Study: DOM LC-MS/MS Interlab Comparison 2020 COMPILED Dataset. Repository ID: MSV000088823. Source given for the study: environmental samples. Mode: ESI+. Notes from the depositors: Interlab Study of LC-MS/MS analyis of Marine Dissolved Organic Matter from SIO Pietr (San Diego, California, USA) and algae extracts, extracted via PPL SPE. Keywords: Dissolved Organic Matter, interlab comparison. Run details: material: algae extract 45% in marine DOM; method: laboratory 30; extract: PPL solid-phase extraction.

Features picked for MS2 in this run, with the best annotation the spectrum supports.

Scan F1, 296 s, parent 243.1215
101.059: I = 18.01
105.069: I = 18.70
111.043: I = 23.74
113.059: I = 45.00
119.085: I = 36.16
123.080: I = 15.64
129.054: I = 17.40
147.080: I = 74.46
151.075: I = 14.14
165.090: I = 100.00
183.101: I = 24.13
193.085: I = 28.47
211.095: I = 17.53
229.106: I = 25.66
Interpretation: The ion is C12H19O5+. Estimated probability 1.00.
Peak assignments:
m/z 101.059 C5H9O2+
m/z 105.069 C8H9+
m/z 111.043 C6H7O2+
m/z 113.059 C6H9O2+
m/z 119.085 C9H11+
m/z 123.080 C8H11O+
m/z 129.054 C6H9O3+
m/z 147.080 C10H11O+ (loss of C2H8O4)
m/z 151.075 C9H11O2+ (loss of C3H8O3)
m/z 165.090 C10H13O2+ (loss of C2H6O3)
m/z 183.101 C10H15O3+ (loss of C2H4O2)
m/z 193.085 C11H13O3+ (loss of CH6O2)
m/z 211.095 C11H15O4+ (loss of CH4O)
m/z 229.106 C11H17O5+ (loss of CH2)

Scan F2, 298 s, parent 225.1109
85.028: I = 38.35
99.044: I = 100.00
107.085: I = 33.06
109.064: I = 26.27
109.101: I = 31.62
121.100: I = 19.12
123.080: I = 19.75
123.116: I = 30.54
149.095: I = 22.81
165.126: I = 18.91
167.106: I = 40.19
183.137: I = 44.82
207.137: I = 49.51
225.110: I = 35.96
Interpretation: The ion is C12H17O4+. Estimated probability 0.99.
Peak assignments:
m/z 85.028 C4H5O2+
m/z 99.044 C5H7O2+
m/z 107.085 C8H11+
m/z 109.064 C7H9O+
m/z 109.101 C8H13+
m/z 121.100 C9H13+
m/z 123.080 C8H11O+
m/z 123.116 C9H15+
m/z 149.095 C10H13O+ (loss of C2H4O3)
m/z 167.106 C10H15O2+ (loss of C2H2O2)
m/z 225.110 precursor

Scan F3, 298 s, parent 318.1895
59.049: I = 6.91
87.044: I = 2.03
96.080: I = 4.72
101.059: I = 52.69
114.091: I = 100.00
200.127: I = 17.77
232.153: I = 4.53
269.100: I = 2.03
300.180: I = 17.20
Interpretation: Ion C15H28NO6+, likely [M+H]+ of C15H27NO6; structure open. Class: Fatty Acyls. Estimated probability 0.99.
Peak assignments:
m/z 59.049 C3H7O+
m/z 96.080 C6H10N+
m/z 101.059 C5H9O2+
m/z 114.091 C6H12NO+
m/z 200.127 C10H18NO3+
m/z 232.153 C11H22NO4+ (loss of C4H6O2)
m/z 300.180 C15H26NO5+ (loss of H2O)
